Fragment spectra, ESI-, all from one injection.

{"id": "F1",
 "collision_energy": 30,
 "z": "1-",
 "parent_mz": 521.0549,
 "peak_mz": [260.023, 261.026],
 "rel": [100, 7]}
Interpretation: The ion is C18H21N2O12S2-. Class: Carboxylic acids and derivatives.

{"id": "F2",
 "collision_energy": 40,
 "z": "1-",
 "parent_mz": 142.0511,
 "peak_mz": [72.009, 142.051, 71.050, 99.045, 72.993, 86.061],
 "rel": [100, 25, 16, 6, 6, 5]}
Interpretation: The ion is C6H8NO3-.
Peak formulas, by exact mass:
- m/z 71.050 C4H7O- loss of C2HNO2
- m/z 72.009 C2H2NO2- loss of C4H6O
- m/z 72.993 C2HO3- loss of C4H7N
- m/z 86.061 C4H8NO- loss of C2O2
- m/z 99.045 C5H7O2- loss of HNCO
- m/z 142.051 C6H8NO3- precursor

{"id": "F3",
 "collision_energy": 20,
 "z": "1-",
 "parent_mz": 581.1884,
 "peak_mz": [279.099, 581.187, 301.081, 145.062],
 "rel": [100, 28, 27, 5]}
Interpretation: The ion is C26H30N4NaO10-. This ion alone may not settle the call.
Peak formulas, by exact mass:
- m/z 145.062 C5H9N2O3-
- m/z 581.187 C26H30N4NaO10- precursor

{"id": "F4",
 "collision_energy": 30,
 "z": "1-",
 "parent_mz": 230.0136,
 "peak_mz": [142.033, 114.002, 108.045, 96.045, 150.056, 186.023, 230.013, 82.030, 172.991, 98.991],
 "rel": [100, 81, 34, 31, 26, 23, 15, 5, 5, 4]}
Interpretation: The ion is C8H8NO5S-. Class: Carboxylic acids and derivatives.
Peak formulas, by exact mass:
- m/z 82.030 C4H4NO-
- m/z 96.045 C5H6NO-
- m/z 108.045 C6H6NO-
- m/z 114.002 C4H4NOS-
- m/z 142.033 C6H8NOS- loss of C2O4
- m/z 150.056 C8H8NO2- loss of SO3
- m/z 172.991 C6H5O4S- loss of C2H3NO
- m/z 186.023 C7H8NO3S- loss of CO2
- m/z 230.013 C8H8NO5S- precursor

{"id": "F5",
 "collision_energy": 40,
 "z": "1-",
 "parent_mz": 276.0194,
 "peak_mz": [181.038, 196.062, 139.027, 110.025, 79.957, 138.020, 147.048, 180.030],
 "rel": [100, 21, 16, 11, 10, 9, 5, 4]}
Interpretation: Ion C9H10NO7S-, likely [M-H]- of C9H11NO7S; structure open. Class: Organic sulfuric acids and derivatives.
Peak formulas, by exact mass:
- m/z 110.025 C5H4NO2-
- m/z 138.020 C6H4NO3-
- m/z 139.027 C6H5NO3-•
- m/z 181.038 C8H7NO4-•
- m/z 196.062 C9H10NO4- loss of SO3

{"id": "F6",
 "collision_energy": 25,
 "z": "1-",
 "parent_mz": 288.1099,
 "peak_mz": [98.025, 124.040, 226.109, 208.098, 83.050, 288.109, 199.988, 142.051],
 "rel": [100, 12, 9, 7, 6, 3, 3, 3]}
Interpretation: Ion formula probably C12H18NO7-.
Peak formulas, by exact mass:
- m/z 83.050 C5H7O-
- m/z 98.025 C4H4NO2-
- m/z 124.040 C6H6NO2-
- m/z 208.098 C11H14NO3- loss of CH4O4
- m/z 226.109 C11H16NO4- loss of CH2O3
- m/z 288.109 C12H18NO7- precursor

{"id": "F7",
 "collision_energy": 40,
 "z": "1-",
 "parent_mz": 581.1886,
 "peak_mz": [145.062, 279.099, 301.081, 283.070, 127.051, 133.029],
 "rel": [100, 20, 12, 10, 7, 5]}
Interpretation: The ion is C26H30N4NaO10-. This ion alone may not settle the call.
Peak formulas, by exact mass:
- m/z 127.051 C5H7N2O2-
- m/z 133.029 C8H5O2-
- m/z 145.062 C5H9N2O3-

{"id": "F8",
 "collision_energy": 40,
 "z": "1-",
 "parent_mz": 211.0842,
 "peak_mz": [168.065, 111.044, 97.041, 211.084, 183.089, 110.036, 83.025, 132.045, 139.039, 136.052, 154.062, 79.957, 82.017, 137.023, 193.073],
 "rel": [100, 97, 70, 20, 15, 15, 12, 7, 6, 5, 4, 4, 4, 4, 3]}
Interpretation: Ion C8H11N4O3-, likely [M-H]- of C8H12N4O3; structure open.
Peak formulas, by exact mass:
- m/z 83.025 C3H3N2O-
- m/z 97.041 C4H5N2O-
- m/z 110.036 C4H4N3O-
- m/z 111.044 C4H5N3O-•
- m/z 136.052 C6H6N3O- loss of C2H5NO2
- m/z 154.062 C6H8N3O2- loss of C2H3NO
- m/z 168.065 C6H8N4O2-•
- m/z 183.089 C7H11N4O2- loss of CO
- m/z 211.084 C8H11N4O3- precursor
Candidates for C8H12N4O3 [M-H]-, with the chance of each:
- CN(C=O)c1c(N)n(C)c(=O)n(C)c1=O: 30%
- 8-hydroxy-1,3,7-trimethyl-8,9-dihydropurine-2,6-dione, CN1c2c(n(C)c(=O)n(C)c2=O)NC1O: 4%
- not listed: 66%

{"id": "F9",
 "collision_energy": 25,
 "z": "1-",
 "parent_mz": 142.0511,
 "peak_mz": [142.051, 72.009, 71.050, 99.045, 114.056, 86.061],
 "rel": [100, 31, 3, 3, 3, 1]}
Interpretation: The ion is C6H8NO3-.
Peak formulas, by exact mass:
- m/z 71.050 C4H7O- loss of C2HNO2
- m/z 72.009 C2H2NO2- loss of C4H6O
- m/z 99.045 C5H7O2- loss of HNCO
- m/z 114.056 C5H8NO2- loss of CO
- m/z 142.051 C6H8NO3- precursor

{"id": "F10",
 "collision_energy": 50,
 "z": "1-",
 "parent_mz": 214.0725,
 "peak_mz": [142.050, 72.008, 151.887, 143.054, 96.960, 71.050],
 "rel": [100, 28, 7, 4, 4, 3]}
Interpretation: Ion C9H12NO5-, likely [M-H]- of C9H13NO5; structure open.
Peak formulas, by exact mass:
- m/z 72.008 C2H2NO2-
- m/z 142.050 C6H8NO3- loss of C3H4O2

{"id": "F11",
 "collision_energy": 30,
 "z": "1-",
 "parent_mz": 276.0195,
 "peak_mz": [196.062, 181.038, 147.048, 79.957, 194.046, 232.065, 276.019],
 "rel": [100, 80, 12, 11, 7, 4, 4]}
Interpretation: Ion C9H10NO7S-, likely [M-H]- of C9H11NO7S; structure open. Class: Organic sulfuric acids and derivatives.
Peak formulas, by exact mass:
- m/z 181.038 C8H7NO4-•
- m/z 194.046 C9H8NO4- loss of H2O3S
- m/z 196.062 C9H10NO4- loss of SO3
- m/z 276.019 C9H10NO7S- precursor

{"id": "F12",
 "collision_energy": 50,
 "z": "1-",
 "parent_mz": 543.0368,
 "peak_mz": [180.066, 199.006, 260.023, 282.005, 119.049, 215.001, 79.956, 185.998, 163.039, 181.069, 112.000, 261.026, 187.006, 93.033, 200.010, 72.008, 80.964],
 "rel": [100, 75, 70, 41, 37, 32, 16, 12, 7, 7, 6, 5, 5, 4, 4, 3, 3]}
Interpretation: The ion is C18H20N2NaO12S2-. This ion alone may not settle the call.
Peak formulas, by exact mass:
- m/z 185.998 C8H5NNaOS-
- m/z 187.006 C7H7O4S-

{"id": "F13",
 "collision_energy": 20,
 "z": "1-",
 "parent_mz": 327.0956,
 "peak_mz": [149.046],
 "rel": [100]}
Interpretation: The ion is C12H15N4O7-.

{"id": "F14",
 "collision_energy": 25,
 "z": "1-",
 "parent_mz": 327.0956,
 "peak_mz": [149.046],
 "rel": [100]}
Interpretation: The ion is C12H15N4O7-.

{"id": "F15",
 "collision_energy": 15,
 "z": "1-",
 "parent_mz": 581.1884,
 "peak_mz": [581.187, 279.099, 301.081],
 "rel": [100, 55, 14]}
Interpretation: The ion is C26H30N4NaO10-. This ion alone may not settle the call.

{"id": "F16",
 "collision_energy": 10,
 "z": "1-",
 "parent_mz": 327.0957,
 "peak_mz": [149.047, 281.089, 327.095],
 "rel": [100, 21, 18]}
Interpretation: The ion is C12H15N4O7-.
Peak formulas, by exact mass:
- m/z 281.089 C11H13N4O5- loss of CH2O2
- m/z 327.095 C12H15N4O7- precursor

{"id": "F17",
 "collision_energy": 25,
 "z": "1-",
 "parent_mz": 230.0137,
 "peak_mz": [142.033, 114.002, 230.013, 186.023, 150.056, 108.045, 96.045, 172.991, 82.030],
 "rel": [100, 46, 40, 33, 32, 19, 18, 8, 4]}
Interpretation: The ion is C8H8NO5S-.
Peak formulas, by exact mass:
- m/z 96.045 C5H6NO-
- m/z 108.045 C6H6NO-
- m/z 114.002 C4H4NOS-
- m/z 142.033 C6H8NOS- loss of C2O4
- m/z 150.056 C8H8NO2- loss of SO3
- m/z 172.991 C6H5O4S- loss of C2H3NO
- m/z 186.023 C7H8NO3S- loss of CO2
- m/z 230.013 C8H8NO5S- precursor

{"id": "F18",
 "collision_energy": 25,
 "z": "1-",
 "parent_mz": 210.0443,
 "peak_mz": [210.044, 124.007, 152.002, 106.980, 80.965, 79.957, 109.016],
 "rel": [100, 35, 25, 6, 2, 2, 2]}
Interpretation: Ion C6H12NO5S-, likely [M-H]- of C6H13NO5S; structure open. Class: Organic sulfonic acids and derivatives.
Peak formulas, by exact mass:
- m/z 80.965 HO3S-
- m/z 106.980 C2H3O3S-
- m/z 124.007 C2H6NO3S- loss of C4H6O2
- m/z 152.002 C3H6NO4S- loss of C3H6O
- m/z 210.044 C6H12NO5S- precursor
Candidates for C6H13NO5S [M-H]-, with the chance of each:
- 2-(2-hydroxybutanoylamino)ethanesulfonic acid, CCC(O)C(=O)NCCS(=O)(=O)O (in silico): 5%
- CC(C)(O)C(=O)NCCS(=O)(=O)O (in silico): 5%
- not listed: 90%

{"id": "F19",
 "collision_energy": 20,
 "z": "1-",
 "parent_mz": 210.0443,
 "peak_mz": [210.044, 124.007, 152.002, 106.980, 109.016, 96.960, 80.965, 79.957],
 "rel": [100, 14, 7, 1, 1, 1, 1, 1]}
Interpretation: Ion C6H12NO5S-, likely [M-H]- of C6H13NO5S; structure open. Class: Organic sulfonic acids and derivatives.
Peak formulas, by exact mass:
- m/z 80.965 HO3S-
- m/z 96.960 HO4S-
- m/z 106.980 C2H3O3S-
- m/z 124.007 C2H6NO3S- loss of C4H6O2
- m/z 152.002 C3H6NO4S- loss of C3H6O
- m/z 210.044 C6H12NO5S- precursor
Candidates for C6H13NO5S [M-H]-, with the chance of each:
- 2-(2-hydroxybutanoylamino)ethanesulfonic acid, CCC(O)C(=O)NCCS(=O)(=O)O (in silico): 5%
- CC(C)(O)C(=O)NCCS(=O)(=O)O (in silico): 5%
- not listed: 90%

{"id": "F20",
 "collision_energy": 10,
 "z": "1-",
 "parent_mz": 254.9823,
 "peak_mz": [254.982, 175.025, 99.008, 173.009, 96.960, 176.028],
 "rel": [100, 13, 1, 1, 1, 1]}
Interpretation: Ion C6H7O9S-, likely [M-H]- of C6H8O9S; structure open.
Peak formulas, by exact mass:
- m/z 96.960 HO4S-
- m/z 99.008 C4H3O3-
- m/z 173.009 C6H5O6- loss of H2O3S
- m/z 175.025 C6H7O6- loss of SO3
- m/z 254.982 C6H7O9S- precursor
Candidates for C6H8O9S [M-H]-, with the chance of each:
- ascorbic acid 2-sulfate, O=C1OC(C(O)CO)C(O)=C1OS(=O)(=O)O: 26%
- Ascorbic acid 3-sulfate, O=C1OC(C(O)CO)C(OS(=O)(=O)O)=C1O: 8%
- not listed: 66%

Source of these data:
Study organism: Homo sapiens
Dataset: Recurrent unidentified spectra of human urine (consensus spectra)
